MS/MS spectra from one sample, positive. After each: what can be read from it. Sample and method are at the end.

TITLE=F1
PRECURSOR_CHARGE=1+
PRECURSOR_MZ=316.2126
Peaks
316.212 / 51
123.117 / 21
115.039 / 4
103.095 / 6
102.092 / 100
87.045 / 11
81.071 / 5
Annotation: Likely formula C16H29NO5 ([M+H]+, ion C16H30NO5+). RT 1.7 min.
Annotated peaks: 81.071: C6H9+; 87.045: C4H7O2+; 102.092: C5H12NO+; 115.039: C5H7O3+; 123.117: C9H15+; 316.212: C16H30NO5+ precursor
Chance of each structure for C16H29NO5 [M+H]+: COC(=O)CCC(=O)OCCN1C(C)(C)CC(O)CC1(C)C, p=11%; CC1(C)CC(OC(=O)CCCC(=O)O)CC(C)(C)N1CCO (in silico), p=3%; COC(=O)CCC(=O)OC1CC(C)(C)N(CCO)C(C)(C)C1 (in silico), p=3%; something else, p=83%

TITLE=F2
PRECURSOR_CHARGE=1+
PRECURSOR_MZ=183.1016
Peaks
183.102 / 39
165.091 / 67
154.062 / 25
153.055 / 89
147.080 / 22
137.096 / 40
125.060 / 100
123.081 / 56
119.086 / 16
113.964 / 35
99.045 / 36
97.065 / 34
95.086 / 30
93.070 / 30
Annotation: The ion is C10H15O3+. RT 1.7 min.
Annotated peaks: 93.070: C7H9+ (loss of C3H6O3); 95.086: C7H11+ (loss of C3H4O3); 97.065: C6H9O+ (loss of C4H6O2); 99.045: C5H7O2+ (loss of C5H8O); 119.086: C9H11+ (loss of CH2O2 + H2O); 123.081: C8H11O+ (loss of C2H4O2); 125.060: C7H9O2+ (loss of C3H6O); 137.096: C9H13O+ (loss of CH2O2); 147.080: C10H11O+ (loss of 2 H2O); 153.055: C8H9O3+ (loss of C2H6); 154.062: C8H10O3+•; 165.091: C10H13O2+ (loss of H2O); 183.102: C10H15O3+ precursor

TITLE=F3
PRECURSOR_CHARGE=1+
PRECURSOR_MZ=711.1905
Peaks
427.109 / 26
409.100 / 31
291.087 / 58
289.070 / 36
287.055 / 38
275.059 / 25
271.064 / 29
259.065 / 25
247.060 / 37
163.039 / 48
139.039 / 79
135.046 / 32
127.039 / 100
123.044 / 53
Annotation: Likely formula C35H34O16 ([M+H]+, ion C35H35O16+). Class: Flavonoids. RT 1.7 min.
Annotated peaks: 123.044: C7H7O2+; 127.039: C6H7O3+; 139.039: C7H7O3+; 163.039: C9H7O3+; 247.060: C13H11O5+; 287.055: C15H11O6+; 289.070: C15H13O6+; 291.087: C15H15O6+; 409.100: C15H21O13+; 427.109: C15H23O14+
Chance of each structure for C35H34O16 [M+H]+: Oc1cc(O)c2c(c1)OC(c1ccc(O)c(O)c1)C(OC1OCC(O)C(O)C1O)C2c1c(O)cc(O)c2c1OC(c1ccc(O)c(O)c1)C(O)C2 (in silico), p=16%; Oc1cc(O)c2c(c1)OC(c1ccc(O)c(O)c1)C(O)C2c1c(OC2OCC(O)C(O)C2O)cc(O)c2c1OC(c1ccc(O)c(O)c1)C(O)C2, p=6%; something else, p=78%

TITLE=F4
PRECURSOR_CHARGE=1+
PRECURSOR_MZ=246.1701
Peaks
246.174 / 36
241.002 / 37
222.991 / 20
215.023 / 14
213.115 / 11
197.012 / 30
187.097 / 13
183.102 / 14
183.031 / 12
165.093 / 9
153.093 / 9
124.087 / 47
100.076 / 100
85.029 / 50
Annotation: The ion is C12H24NO4+. RT 1.7 min.
Annotated peaks: 85.029: C4H5O2+; 100.076: C5H10NO+; 183.102: C10H15O3+ (loss of C2H9NO); 187.097: C9H15O4+ (loss of C3H9N)

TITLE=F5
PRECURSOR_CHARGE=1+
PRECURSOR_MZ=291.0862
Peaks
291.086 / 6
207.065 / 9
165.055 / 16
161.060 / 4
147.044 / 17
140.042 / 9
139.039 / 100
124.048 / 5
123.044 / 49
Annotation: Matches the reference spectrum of epicatechin. Formula C15H14O6, ion [M+H]+, structure OC1Cc2c(O)cc(O)cc2OC1c1ccc(O)c(O)c1. The isomer 3`,4,4`,5,7-Pentahydroxyflavan (Oc1cc(O)c2c(c1)OC(c1ccc(O)c(O)c1)CC2O) fits about as well. (Phenylpropanoids and polyketides > Flavonoids) May be an in-source fragment of F3. RT 1.7 min.
Annotated peaks: 123.044: C7H7O2+; 139.039: C7H7O3+; 147.044: C9H7O2+; 161.060: C10H9O2+; 165.055: C9H9O3+; 207.065: C11H11O4+ (loss of C4H4O2); 291.086: C15H15O6+ precursor

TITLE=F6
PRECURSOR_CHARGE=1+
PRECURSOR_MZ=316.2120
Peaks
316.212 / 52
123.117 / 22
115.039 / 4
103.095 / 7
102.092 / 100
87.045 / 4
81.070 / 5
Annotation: Likely formula C16H29NO5 ([M+H]+, ion C16H30NO5+). Class: Fatty Acyls. RT 1.8 min.
Annotated peaks: 81.070: C6H9+; 87.045: C4H7O2+; 102.092: C5H12NO+; 115.039: C5H7O3+; 123.117: C9H15+; 316.212: C16H30NO5+ precursor
Chance of each structure for C16H29NO5 [M+H]+: COC(=O)CCC(=O)OCCN1C(C)(C)CC(O)CC1(C)C, p=11%; CC1(C)CC(OC(=O)CCCC(=O)O)CC(C)(C)N1CCO (in silico), p=3%; COC(=O)CCC(=O)OC1CC(C)(C)N(CCO)C(C)(C)C1 (in silico), p=3%; something else, p=83%

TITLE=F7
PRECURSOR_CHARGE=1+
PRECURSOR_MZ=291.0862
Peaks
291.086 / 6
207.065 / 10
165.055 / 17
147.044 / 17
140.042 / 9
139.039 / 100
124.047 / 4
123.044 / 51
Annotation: C15H14O6, seen as [M+H]+. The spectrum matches epicatechin, Oc1cc(O)c2c(c1)OC(c1ccc(O)c(O)c1)C(O)C2 (MSI level 2). The spectrum does not separate it from 3`,4,4`,5,7-Pentahydroxyflavan (Oc1cc(O)c2c(c1)OC(c1ccc(O)c(O)c1)CC2O). RT 1.8 min.
Annotated peaks: 123.044: C7H7O2+; 139.039: C7H7O3+; 147.044: C9H7O2+; 165.055: C9H9O3+; 207.065: C11H11O4+ (loss of C4H4O2); 291.086: C15H15O6+ precursor

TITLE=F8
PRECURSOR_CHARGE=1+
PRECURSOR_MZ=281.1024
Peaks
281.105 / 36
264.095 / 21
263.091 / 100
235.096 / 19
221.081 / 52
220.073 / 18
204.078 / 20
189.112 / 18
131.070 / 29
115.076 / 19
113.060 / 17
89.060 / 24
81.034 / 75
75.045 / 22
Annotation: The ion is C14H17O6+. RT 1.8 min.
Annotated peaks: 75.045: C3H7O2+; 81.034: C5H5O+; 89.060: C4H9O2+; 113.060: C6H9O2+; 115.076: C6H11O2+; 131.070: C6H11O3+; 204.078: C12H12O3+•; 220.073: C12H12O4+•; 221.081: C12H13O4+ (loss of C2H4O2); 235.096: C13H15O4+ (loss of CH2O2); 263.091: C14H15O5+ (loss of H2O); 281.105: C14H17O6+ precursor

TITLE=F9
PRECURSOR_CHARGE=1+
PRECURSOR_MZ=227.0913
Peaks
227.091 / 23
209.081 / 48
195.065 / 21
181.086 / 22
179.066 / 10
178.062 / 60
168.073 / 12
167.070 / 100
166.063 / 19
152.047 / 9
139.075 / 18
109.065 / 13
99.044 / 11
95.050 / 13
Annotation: The ion is C11H15O5+. RT 1.8 min.
Annotated peaks: 95.050: C6H7O+; 99.044: C5H7O2+; 109.065: C7H9O+; 139.075: C8H11O2+ (loss of C3H4O3); 166.063: C9H10O3+•; 167.070: C9H11O3+ (loss of C2H4O2); 178.062: C10H10O3+•; 181.086: C10H13O3+ (loss of CH2O2); 195.065: C10H11O4+ (loss of CH4O); 209.081: C11H13O4+ (loss of H2O); 227.091: C11H15O5+ precursor

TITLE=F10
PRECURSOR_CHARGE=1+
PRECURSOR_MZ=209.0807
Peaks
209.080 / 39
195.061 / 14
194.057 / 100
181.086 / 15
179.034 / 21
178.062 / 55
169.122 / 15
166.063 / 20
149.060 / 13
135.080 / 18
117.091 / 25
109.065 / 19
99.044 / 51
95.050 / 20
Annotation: The ion is C11H13O4+. RT 1.8 min.
Annotated peaks: 95.050: C6H7O+; 99.044: C5H7O2+; 109.065: C7H9O+; 135.080: C9H11O+ (loss of C2H2O3); 149.060: C9H9O2+ (loss of C2H4O2); 166.063: C9H10O3+•; 178.062: C10H10O3+•; 179.034: C9H7O4+ (loss of C2H6); 181.086: C10H13O3+ (loss of CO); 194.057: C10H10O4+•; 209.080: C11H13O4+ precursor

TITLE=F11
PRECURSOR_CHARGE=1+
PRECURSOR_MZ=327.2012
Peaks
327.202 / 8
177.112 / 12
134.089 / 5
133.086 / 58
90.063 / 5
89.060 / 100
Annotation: The ion is C14H31O8+. Class: Organooxygen compounds. RT 1.8 min.
Annotated peaks: 89.060: C4H9O2+; 177.112: C8H17O4+; 327.202: C14H31O8+ precursor

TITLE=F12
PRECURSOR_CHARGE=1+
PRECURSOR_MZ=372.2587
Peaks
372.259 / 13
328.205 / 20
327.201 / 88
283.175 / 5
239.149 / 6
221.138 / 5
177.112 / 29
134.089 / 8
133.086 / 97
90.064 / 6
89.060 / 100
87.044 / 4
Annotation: Likely formula C16H34O8 ([M+NH4]+, ion C16H38NO8+). RT 1.9 min.
Annotated peaks: 87.044: C4H7O2+; 89.060: C4H9O2+; 177.112: C8H17O4+; 239.149: C10H23O6+; 283.175: C12H27O7+ (loss of C4H11NO); 327.201: C14H31O8+ (loss of C2H7N); 372.259: C16H38NO8+ precursor
Chance of each structure for C16H34O8 [M+NH4]+: CCOCCOCCOCCOCCOCCOCCOCCO, p=20%; something else, p=80%

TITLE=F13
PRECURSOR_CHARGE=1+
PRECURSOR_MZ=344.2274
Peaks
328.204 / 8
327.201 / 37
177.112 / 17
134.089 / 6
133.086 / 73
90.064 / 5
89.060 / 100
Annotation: heptaethylene glycol, OCCOCCOCCOCCOCCOCCOCCO; C14H30O8, [M+NH4]+. No standard was run. Class: Organooxygen compounds. RT 1.9 min.
Annotated peaks: 89.060: C4H9O2+ (*CCOCCO); 177.112: C8H17O4+ (*CCOCCOCCOCCO); 327.201: C14H31O8+ (loss of NH3)
Chance of each structure for C14H30O8 [M+NH4]+: heptaethylene glycol, OCCOCCOCCOCCOCCOCCOCCO, p=96%; something else, p=4%

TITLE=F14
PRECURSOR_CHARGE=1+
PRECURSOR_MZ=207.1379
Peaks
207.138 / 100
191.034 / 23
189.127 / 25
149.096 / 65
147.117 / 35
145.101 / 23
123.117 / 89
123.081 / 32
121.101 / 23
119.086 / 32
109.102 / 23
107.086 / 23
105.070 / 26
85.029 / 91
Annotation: The ion is C13H19O2+. RT 2.0 min.
Annotated peaks: 85.029: C4H5O2+; 105.070: C8H9+; 107.086: C8H11+; 109.102: C8H13+ (loss of C5H6O2); 119.086: C9H11+ (loss of C4H8O2); 121.101: C9H13+ (loss of C4H6O2); 123.081: C8H11O+ (loss of C5H8O); 123.117: C9H15+ (loss of C4H4O2); 145.101: C11H13+ (loss of C2H6O2); 147.117: C11H15+ (loss of C2H4O2); 149.096: C10H13O+ (loss of C3H6O); 189.127: C13H17O+ (loss of H2O); 207.138: C13H19O2+ precursor

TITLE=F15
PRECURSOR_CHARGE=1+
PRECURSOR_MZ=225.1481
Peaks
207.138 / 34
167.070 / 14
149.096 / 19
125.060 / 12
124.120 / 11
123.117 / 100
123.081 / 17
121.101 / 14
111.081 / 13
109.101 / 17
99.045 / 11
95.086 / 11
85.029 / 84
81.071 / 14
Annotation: The ion is C13H21O3+. RT 2.0 min.
Annotated peaks: 81.071: C6H9+; 85.029: C4H5O2+; 95.086: C7H11+; 99.045: C5H7O2+; 109.101: C8H13+; 111.081: C7H11O+; 121.101: C9H13+; 123.081: C8H11O+; 123.117: C9H15+; 125.060: C7H9O2+; 149.096: C10H13O+ (loss of C3H8O2); 167.070: C9H11O3+ (loss of C4H10); 207.138: C13H19O2+ (loss of H2O)

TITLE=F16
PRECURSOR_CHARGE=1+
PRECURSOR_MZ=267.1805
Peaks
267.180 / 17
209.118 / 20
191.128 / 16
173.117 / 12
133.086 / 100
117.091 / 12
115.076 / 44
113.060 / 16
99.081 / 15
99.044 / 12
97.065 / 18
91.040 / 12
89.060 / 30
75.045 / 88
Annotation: Likely formula C12H26O6 ([M+H]+, ion C12H27O6+). RT 2.0 min.
Annotated peaks: 75.045: C3H7O2+; 89.060: C4H9O2+; 91.040: C3H7O3+; 97.065: C6H9O+; 99.044: C5H7O2+; 99.081: C6H11O+; 113.060: C6H9O2+; 115.076: C6H11O2+; 117.091: C6H13O2+; 173.117: C9H17O3+ (loss of C3H10O3); 191.128: C9H19O4+ (loss of C3H8O2); 267.180: C12H27O6+ precursor

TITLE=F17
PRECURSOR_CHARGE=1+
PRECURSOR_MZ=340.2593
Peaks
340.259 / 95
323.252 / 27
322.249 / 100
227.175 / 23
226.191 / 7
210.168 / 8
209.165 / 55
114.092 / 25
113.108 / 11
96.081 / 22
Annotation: The ion is C18H34N3O3+. Class: Lactams. RT 2.0 min.
Annotated peaks: 96.081: C6H10N+; 113.108: C6H13N2+; 114.092: C6H12NO+; 209.165: C12H21N2O+; 226.191: C12H24N3O+; 227.175: C12H23N2O2+; 322.249: C18H32N3O2+ (loss of H2O); 340.259: C18H34N3O3+ precursor

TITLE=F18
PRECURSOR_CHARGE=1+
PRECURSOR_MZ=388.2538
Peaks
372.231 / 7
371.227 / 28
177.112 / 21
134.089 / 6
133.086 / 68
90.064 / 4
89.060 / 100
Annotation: Octaethylene glycol, OCCOCCOCCOCCOCCOCCOCCOCCO; C16H34O9, [M+NH4]+. No standard was run. RT 2.0 min.
Annotated peaks: 89.060: C4H9O2+ (*CCOCCO); 177.112: C8H17O4+ (*CCOCCOCCOCCO); 371.227: C16H35O9+ (loss of NH3)
Chance of each structure for C16H34O9 [M+NH4]+: Octaethylene glycol, OCCOCCOCCOCCOCCOCCOCCOCCO, p=90%; something else, p=10%

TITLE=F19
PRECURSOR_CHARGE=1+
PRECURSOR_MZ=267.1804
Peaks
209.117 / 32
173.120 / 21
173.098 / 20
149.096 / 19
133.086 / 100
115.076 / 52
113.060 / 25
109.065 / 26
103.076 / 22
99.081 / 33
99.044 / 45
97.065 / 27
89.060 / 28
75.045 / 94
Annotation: Likely formula C12H26O6 ([M+H]+, ion C12H27O6+). RT 2.1 min.
Annotated peaks: 75.045: C3H7O2+; 89.060: C4H9O2+; 97.065: C6H9O+; 99.044: C5H7O2+; 99.081: C6H11O+; 103.076: C5H11O2+; 109.065: C7H9O+; 113.060: C6H9O2+; 115.076: C6H11O2+; 149.096: C10H13O+

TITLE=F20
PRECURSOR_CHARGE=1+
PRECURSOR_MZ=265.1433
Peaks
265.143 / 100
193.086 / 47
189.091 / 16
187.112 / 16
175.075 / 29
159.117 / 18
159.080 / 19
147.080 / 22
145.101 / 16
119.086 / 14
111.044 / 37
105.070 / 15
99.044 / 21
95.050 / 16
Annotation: The ion is C15H21O4+. RT 2.1 min.
Annotated peaks: 95.050: C6H7O+; 99.044: C5H7O2+; 105.070: C8H9+; 111.044: C6H7O2+; 119.086: C9H11+; 145.101: C11H13+; 147.080: C10H11O+; 159.080: C11H11O+; 159.117: C12H15+; 175.075: C11H11O2+ (loss of C4H10O2); 187.112: C13H15O+ (loss of C2H6O3); 189.091: C12H13O2+ (loss of C3H8O2); 193.086: C11H13O3+ (loss of C4H8O); 265.143: C15H21O4+ precursor

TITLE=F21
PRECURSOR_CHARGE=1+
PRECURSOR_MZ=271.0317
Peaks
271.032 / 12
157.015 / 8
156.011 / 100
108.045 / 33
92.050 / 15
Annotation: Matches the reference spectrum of sulfamethizole. Formula C9H10N4O2S2, ion [M+H]+, structure Cc1nnc(NS(=O)(=O)c2ccc(N)cc2)s1. A positional isomer or stereoisomer could give the same spectrum. Class: Benzenoids / Benzene and substituted derivatives. RT 2.2 min.
Annotated peaks: 92.050: C6H6N+ (*c1ccc(N)cc1); 108.045: C6H6NO+; 156.011: C6H6NO2S+ (*S(=O)(=O)c1ccc(N)cc1); 271.032: C9H11N4O2S2+ precursor

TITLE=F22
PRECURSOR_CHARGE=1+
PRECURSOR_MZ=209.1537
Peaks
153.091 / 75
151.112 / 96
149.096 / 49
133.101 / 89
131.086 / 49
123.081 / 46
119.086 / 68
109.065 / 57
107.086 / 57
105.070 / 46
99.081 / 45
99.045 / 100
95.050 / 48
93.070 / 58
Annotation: The ion is C13H21O2+. RT 2.2 min.
Annotated peaks: 93.070: C7H9+; 95.050: C6H7O+; 99.045: C5H7O2+; 99.081: C6H11O+; 105.070: C8H9+; 107.086: C8H11+; 109.065: C7H9O+; 119.086: C9H11+ (loss of C4H10O2); 123.081: C8H11O+ (loss of C5H10O); 131.086: C10H11+ (loss of C3H10O2); 149.096: C10H13O+ (loss of C3H8O); 151.112: C10H15O+ (loss of C3H6O); 153.091: C9H13O2+ (loss of C4H8)

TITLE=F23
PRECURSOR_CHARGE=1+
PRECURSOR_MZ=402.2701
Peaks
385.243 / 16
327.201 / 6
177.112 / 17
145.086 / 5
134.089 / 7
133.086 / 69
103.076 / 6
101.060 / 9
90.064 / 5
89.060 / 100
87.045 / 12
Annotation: Likely formula C17H36O9 ([M+NH4]+, ion C17H40NO9+). Class: Organooxygen compounds. RT 2.2 min.
Annotated peaks: 87.045: C4H7O2+; 89.060: C4H9O2+; 101.060: C5H9O2+; 103.076: C5H11O2+; 145.086: C7H13O3+; 177.112: C8H17O4+; 327.201: C14H31O8+ (loss of C3H9NO); 385.243: C17H37O9+ (loss of NH3)
Chance of each structure for C17H36O9 [M+NH4]+: COCCOCCOCCOCCOCCOCCOCCOCCO, p=10%; CC(O)COCCOCCOCCOCCOCCOCCOCCO, p=4%; OCCCOCCOCCOCCOCCOCCOCCOCCO (in silico), p=3%; something else, p=83%

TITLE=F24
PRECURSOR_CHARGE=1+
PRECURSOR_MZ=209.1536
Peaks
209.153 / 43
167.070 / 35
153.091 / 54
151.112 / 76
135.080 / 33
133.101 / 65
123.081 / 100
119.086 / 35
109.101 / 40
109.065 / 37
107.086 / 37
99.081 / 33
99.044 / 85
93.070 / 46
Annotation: Formula only (level 4): ion C13H21O2+; adduct uncertain. RT 2.3 min.
Annotated peaks: 93.070: C7H9+; 99.044: C5H7O2+; 99.081: C6H11O+; 107.086: C8H11+; 109.065: C7H9O+; 109.101: C8H13+; 119.086: C9H11+ (loss of C4H10O2); 123.081: C8H11O+ (loss of C5H10O); 135.080: C9H11O+ (loss of C4H10O); 151.112: C10H15O+ (loss of C3H6O); 153.091: C9H13O2+ (loss of C4H8); 209.153: C13H21O2+ precursor

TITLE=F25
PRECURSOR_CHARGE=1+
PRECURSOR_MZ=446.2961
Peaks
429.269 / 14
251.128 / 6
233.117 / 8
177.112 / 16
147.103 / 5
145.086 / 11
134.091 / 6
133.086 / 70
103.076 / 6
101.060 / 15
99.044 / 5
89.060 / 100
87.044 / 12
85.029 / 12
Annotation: Likely formula C19H40O10 ([M+NH4]+, ion C19H44NO10+). Class: Organooxygen compounds. RT 2.3 min.
Annotated peaks: 85.029: C4H5O2+; 87.044: C4H7O2+; 89.060: C4H9O2+; 99.044: C5H7O2+; 101.060: C5H9O2+; 103.076: C5H11O2+; 145.086: C7H13O3+; 177.112: C8H17O4+; 233.117: C14H17O3+; 429.269: C19H41O10+ (loss of NH3)
Chance of each structure for C19H40O10 [M+NH4]+: CC(O)COCCOCCOCCOCCOCCOCCOCCOCCO, p=27%; CC(CO)OCCOCCOCCOCCOCCOCCOCCOCCO (in silico), p=9%; nonaethylene glycol monomethyl ether, COCCOCCOCCOCCOCCOCCOCCOCCOCCO, p=7%; OCCCOCCOCCOCCOCCOCCOCCOCCOCCO (in silico), p=4%; something else, p=53%

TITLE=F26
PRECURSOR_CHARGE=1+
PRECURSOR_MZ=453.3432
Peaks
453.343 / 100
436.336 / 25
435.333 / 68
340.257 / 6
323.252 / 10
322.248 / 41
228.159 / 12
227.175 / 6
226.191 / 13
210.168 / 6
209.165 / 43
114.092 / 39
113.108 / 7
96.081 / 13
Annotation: The ion is C24H45N4O4+. RT 2.4 min.
Annotated peaks: 96.081: C6H10N+; 113.108: C6H13N2+; 114.092: C6H12NO+; 209.165: C12H21N2O+; 226.191: C12H24N3O+; 227.175: C12H23N2O2+; 228.159: C12H22NO3+; 322.248: C18H32N3O2+; 435.333: C24H43N4O3+ (loss of H2O); 453.343: C24H45N4O4+ precursor

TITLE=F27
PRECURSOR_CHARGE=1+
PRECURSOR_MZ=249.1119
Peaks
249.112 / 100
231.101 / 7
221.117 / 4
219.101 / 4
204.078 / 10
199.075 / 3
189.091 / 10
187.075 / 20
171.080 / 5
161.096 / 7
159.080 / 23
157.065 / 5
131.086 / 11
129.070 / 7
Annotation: The ion is C14H17O4+. Possibly formed in the source. RT 2.4 min.
Annotated peaks: 129.070: C10H9+; 131.086: C10H11+; 157.065: C11H9O+ (loss of C3H8O3); 159.080: C11H11O+ (loss of C3H6O3); 161.096: C11H13O+ (loss of C3H4O3); 171.080: C12H11O+ (loss of C2H6O3); 187.075: C12H11O2+ (loss of C2H6O2); 189.091: C12H13O2+ (loss of C2H4O2); 199.075: C13H11O2+ (loss of CH6O2); 204.078: C12H12O3+•; 219.101: C13H15O3+ (loss of CH2O); 221.117: C13H17O3+ (loss of CO); 231.101: C14H15O3+ (loss of H2O); 249.112: C14H17O4+ precursor

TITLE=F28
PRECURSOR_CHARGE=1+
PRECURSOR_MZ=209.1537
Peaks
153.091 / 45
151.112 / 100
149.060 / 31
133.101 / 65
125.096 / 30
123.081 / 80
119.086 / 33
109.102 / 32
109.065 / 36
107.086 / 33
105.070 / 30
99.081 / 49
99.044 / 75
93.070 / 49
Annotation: Likely formula C13H20O2 ([M+H]+, ion C13H21O2+). RT 2.4 min.
Annotated peaks: 93.070: C7H9+; 99.044: C5H7O2+; 99.081: C6H11O+; 105.070: C8H9+; 107.086: C8H11+; 109.065: C7H9O+; 109.102: C8H13+; 119.086: C9H11+ (loss of C4H10O2); 123.081: C8H11O+ (loss of C5H10O); 125.096: C8H13O+ (loss of C5H8O); 151.112: C10H15O+ (loss of C3H6O); 153.091: C9H13O2+ (loss of C4H8)
Chance of each structure for C13H20O2 [M+H]+: CC(=O)C=CC12OC1(C)CCCC2(C)C, p=22%; 3,5,5-trimethyl-4-(3-oxobutyl)cyclohex-2-en-1-one, CC(=O)CCC1C(C)=CC(=O)CC1(C)C, p=9%; something else, p=69%

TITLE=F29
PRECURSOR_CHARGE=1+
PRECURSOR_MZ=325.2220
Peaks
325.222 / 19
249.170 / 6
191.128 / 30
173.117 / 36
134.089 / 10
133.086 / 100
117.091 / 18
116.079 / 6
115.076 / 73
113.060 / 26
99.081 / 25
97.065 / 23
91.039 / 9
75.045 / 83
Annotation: Likely formula C15H32O7 ([M+H]+, ion C15H33O7+). RT 2.4 min.
Annotated peaks: 75.045: C3H7O2+; 91.039: C3H7O3+; 97.065: C6H9O+; 99.081: C6H11O+; 113.060: C6H9O2+; 115.076: C6H11O2+; 117.091: C6H13O2+; 173.117: C9H17O3+; 191.128: C9H19O4+; 249.170: C12H25O5+ (loss of C3H8O2); 325.222: C15H33O7+ precursor
Chance of each structure for C15H32O7 [M+H]+: CC(O)COCC(COCC(C)OCC(C)O)OCC(C)O, p=12%; CC(O)COC(C)COCC(O)COC(C)COC(C)CO, p=5%; something else, p=83%

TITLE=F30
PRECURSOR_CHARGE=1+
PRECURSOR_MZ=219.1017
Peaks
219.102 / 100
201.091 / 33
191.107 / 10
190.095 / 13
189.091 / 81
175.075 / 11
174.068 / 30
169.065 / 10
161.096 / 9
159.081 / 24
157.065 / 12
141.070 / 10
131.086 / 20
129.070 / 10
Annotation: The ion is C13H15O3+. RT 2.5 min.
Annotated peaks: 129.070: C10H9+ (loss of C3H6O3); 131.086: C10H11+ (loss of C3H4O3); 141.070: C11H9+ (loss of C2H6O3); 157.065: C11H9O+ (loss of C2H6O2); 159.081: C11H11O+ (loss of C2H4O2); 161.096: C11H13O+ (loss of C2H2O2); 169.065: C12H9O+ (loss of CH6O2); 174.068: C11H10O2+•; 175.075: C11H11O2+ (loss of C2H4O); 189.091: C12H13O2+ (loss of CH2O); 191.107: C12H15O2+ (loss of CO); 201.091: C13H13O2+ (loss of H2O); 219.102: C13H15O3+ precursor

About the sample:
Source given for the study: environmental samples
MS platform: Q Exactive
Study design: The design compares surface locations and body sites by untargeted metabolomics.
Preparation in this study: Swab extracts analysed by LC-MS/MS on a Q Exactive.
This injection: material: car surface swab; area: Driver
Title: MS Human habitat Group 3
